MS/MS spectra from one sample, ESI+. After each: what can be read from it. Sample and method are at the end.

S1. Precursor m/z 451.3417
**LESS ABUNDANT, 15-50%** 85.065 95.086 [C7H11+] 145.101 [C11H13+] 213.164 [C16H21+] 253.195 269.190 271.206 297.221 415.321 [C27H43O3+ (loss of 2 H2O)]
**ABUNDANT, above 50% of base peak** 81.070 109.101 [C8H13+] 251.180 379.300 [C27H39O+ (loss of H8O4)] 397.310 [C27H41O2+ (loss of 3 H2O)]
Annotation: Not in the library, but it fragments like 5beta-Bufol (CC(CCCC(C)(O)CO)C1CCC2C3C(O)CC4CC(O)CCC4(C)C3CC(O)C12C) offset by -2.0157 = -H2. 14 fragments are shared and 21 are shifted. Ion C27H47O5+, neutral C27H46O5. The link is tentative. Observed at 240 s.

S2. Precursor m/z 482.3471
**LESS ABUNDANT, 15-50%** 81.070 [C6H9+] 95.086 [C7H11+] 104.107 109.101 [C8H13+] 145.102 [C11H13+] 159.117 [C12H15+] 169.101 [C13H13+] 180.102 [C10H14NO2+] 211.149 [C16H19+] 285.185 393.279 [C27H37O2+ (loss of H11NO4)] 411.290 [C27H39O3+ (loss of H9NO3)] 429.300 [C27H41O4+ (loss of 2 H2O + NH3)]
**ABUNDANT, above 50% of base peak** 251.180 [C19H23+]
Annotation: Ion formula C27H48NO6+; adduct and structure open. Class: Steroids and steroid derivatives. Confidence 0.99. Observed at 241 s.

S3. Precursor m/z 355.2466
**LOW ABUNDANCE, below 15%** 109.101 [C8H13+] 119.086 [C9H11+] 121.101 [C9H13+] 133.102 [C10H13+] 135.117 [C10H15+] 145.102 [C11H13+] 147.117 [C11H15+] 161.133 [C12H17+]
**LESS ABUNDANT, 15-50%** 81.070 [C6H9+] 93.070 [C7H9+] 95.086 [C7H11+] 107.086 [C8H11+] 159.117 [C12H15+]
**ABUNDANT, above 50% of base peak** 355.245 [C20H35O5+ precursor]
Annotation: Level 3: C20H34O5 | [M+H]+ | CC1CCC2(CO)C(C(=O)O)=CCCC2C1(C)CCC(CO)CCO or isomer. Observed at 242 s.

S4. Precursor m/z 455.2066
**LOW ABUNDANCE, below 15%** 245.118 [C15H17O3+]
**LESS ABUNDANT, 15-50%** 81.034 [C5H5O+] 95.086 [C7H11+] 123.081 [C8H11O+] 151.076 [C9H11O2+] 171.081 [C12H11O+] 177.091 [C11H13O2+] 185.097 [C13H13O+] 197.097 [C14H13O+] 235.112 [C17H15O+] 247.097 [C14H15O4+] 353.175 [C22H25O4+] 413.196 [C24H29O6+ (loss of C2H2O)]
**ABUNDANT, above 50% of base peak** 95.049 [C6H7O+]
Annotation: Ion formula C26H31O7+; adduct and structure open. Confidence 0.97. Observed at 243 s.

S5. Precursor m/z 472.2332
**LESS ABUNDANT, 15-50%** 69.070 [C5H9+] 85.065 [C5H9O+]
**ABUNDANT, above 50% of base peak** 81.070 [C6H9+] 93.070 [C7H9+] 95.049 [C6H7O+] 95.086 [C7H11+] 107.086 [C8H11+] 109.101 [C8H13+] 121.101 [C9H13+] 133.102 [C10H13+] 145.102 [C11H13+] 149.096 [C10H13O+] 180.102 [C10H14NO2+] 455.207 [C26H31O7+ (loss of NH3)]
Annotation: Tentative composition C26H34NO7+. Confidence 0.78. Observed at 243 s.

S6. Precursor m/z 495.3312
**LESS ABUNDANT, 15-50%** 67.055 [C5H7+] 69.070 [C5H9+] 85.065 [C5H9O+] 93.070 [C7H9+] 95.086 [C7H11+] 119.086 [C9H11+] 133.102 [C10H13+] 145.101 [C11H13+] 147.117 [C11H15+] 151.076 [C9H11O2+] 171.117 [C13H15+] 225.149 [C13H21O3+]
**ABUNDANT, above 50% of base peak** 81.070 [C6H9+] 99.081 [C6H11O+]
Annotation: Ion formula C28H47O7+; adduct and structure open. Confidence 0.99. Observed at 244 s.
Chance of each structure for C28H46O7 [M+H]+: Pladienolide A, CCC(O)C(C)C1OC1CC(C)C=CC=C(C)C1OC(=O)CC(O)CCC(C)(O)C(O)C=CC1C: 10%; CCC(O)C(C)C1OC1CC(C)C=CC=CC1OC(=O)C(C)C(O)CCC(C)(O)C(O)C=CC1C: 7%; CCC(O)C(C)C1OC1CC(C)(O)C=CC=C(C)C1OC(=O)CC(O)CCC(C)(O)CC=CC1C: 4%; CCC(O)C(C)C1OC1CC(C)C=CC=C(C)C1OC(=O)CC(O)CCC(C)(O)CCC(=O)C1C: 3%; none of these: 76%

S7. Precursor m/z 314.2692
**LOW ABUNDANCE, below 15%** 57.070 [C4H9+] 67.055 [C5H7+] 71.086 [C5H11+] 81.070 [C6H9+] 83.086 [C6H11+] 95.086 [C7H11+] 109.101 [C8H13+] 121.102 [C9H13+] 135.117 [C10H15+] 141.128 [C9H17O+] 278.248 [C18H32NO+ (loss of 2 H2O)] 297.262
**LESS ABUNDANT, 15-50%** 296.259 [C18H34NO2+ (loss of H2O)]
**ABUNDANT, above 50% of base peak** 314.269 [C18H36NO3+ precursor]
Annotation: Ion formula C18H36NO3+; adduct and structure open. Confidence 1.00. Observed at 245 s.

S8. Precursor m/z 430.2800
**LESS ABUNDANT, 15-50%** 119.086 [C9H11+] 121.102 [C9H13+] 133.102 [C10H13+] 141.091 [C8H13O2+] 145.101 [C11H13+] 377.233 [C22H33O5+ (loss of 2 H2O + NH3)]
**ABUNDANT, above 50% of base peak** 81.070 [C6H9+] 93.070 [C7H9+] 95.086 [C7H11+] 107.086 [C8H11+] 123.081 [C8H11O+] 247.169 341.211 [C22H29O3+ (loss of H11NO4)] 359.222 [C22H31O4+ (loss of H9NO3)]
Annotation: Likely formula C22H36O7 ([M+NH4]+, ion C22H40NO7+). Confidence 0.91. Observed at 246 s.

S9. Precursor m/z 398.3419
**LOW ABUNDANCE, below 15%** 81.070 [C6H9+] 95.086 [C7H11+] 99.081 [C6H11O+] 107.086 [C8H11+] 109.101 [C8H13+] 121.102 [C9H13+] 133.102 [C10H13+] 145.102 [C11H13+] 159.117 [C12H15+] 201.164 [C15H21+] 319.191 327.232 345.242
**ABUNDANT, above 50% of base peak** 398.342 [C27H44NO+ precursor]
Annotation: Ion formula C27H44NO+; adduct and structure open. Confidence 1.00. Observed at 248 s.

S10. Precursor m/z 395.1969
**LOW ABUNDANCE, below 15%** 152.071 [C8H10NO2+] 271.144 [C16H19N2O2+] 395.199 [C23H27N2O4+ precursor]
**LESS ABUNDANT, 15-50%** 107.049 [C7H7O+] 229.134 [C14H17N2O+] 290.158
**ABUNDANT, above 50% of base peak** 289.155 [C16H21N2O3+]
Annotation: Likely formula C23H26N2O4 ([M+H]+, ion C23H27N2O4+). Confidence 0.98. Observed at 248 s.

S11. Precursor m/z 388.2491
**LESS ABUNDANT, 15-50%** 72.081 [C4H10N+] 81.070 [C6H9+] 93.070 [C7H9+] 95.086 [C7H11+] 98.060 [C5H8NO+] 107.086 [C8H11+] 133.102 [C10H13+] 149.060 [C9H9O2+] 248.201 [C16H26NO+] 353.248 371.239
**ABUNDANT, above 50% of base peak** 123.044 [C7H7O2+] 370.238 [C23H32NO3+ (loss of H2O)] 388.248 [C23H34NO4+ precursor]
Annotation: Likely formula C23H33NO4 ([M+H]+, ion C23H34NO4+). Confidence 0.79. Observed at 248 s.

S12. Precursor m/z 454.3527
**LOW ABUNDANCE, below 15%** 95.049 [C6H7O+] 133.102 [C10H13+] 159.117 [C12H15+]
**LESS ABUNDANT, 15-50%** 81.070 [C6H9+] 95.086 [C7H11+] 107.086 [C8H11+] 129.091 [C7H13O2+] 145.101 [C11H13+] 147.117 [C11H15+] 365.284 [C26H37O+ (loss of H11NO4)] 383.295 [C26H39O2+ (loss of H9NO3)] 385.311 402.309
**ABUNDANT, above 50% of base peak** 401.305 [C26H41O3+ (loss of 2 H2O + NH3)]
Annotation: Likely formula C26H44O5 ([M+NH4]+, ion C26H48NO5+). Confidence 0.91. Observed at 249 s.

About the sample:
Source: Homo sapiens
Instrument: Q Exactive
Preparation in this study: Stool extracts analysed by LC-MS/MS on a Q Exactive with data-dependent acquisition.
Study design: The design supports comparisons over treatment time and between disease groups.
Run details: time: week 2; material: feces; clinical group: ulcerative colitis
Data set: Untargeted Metabolomics Samples UCSD
Keywords: untargeted metabolomics, LCMS
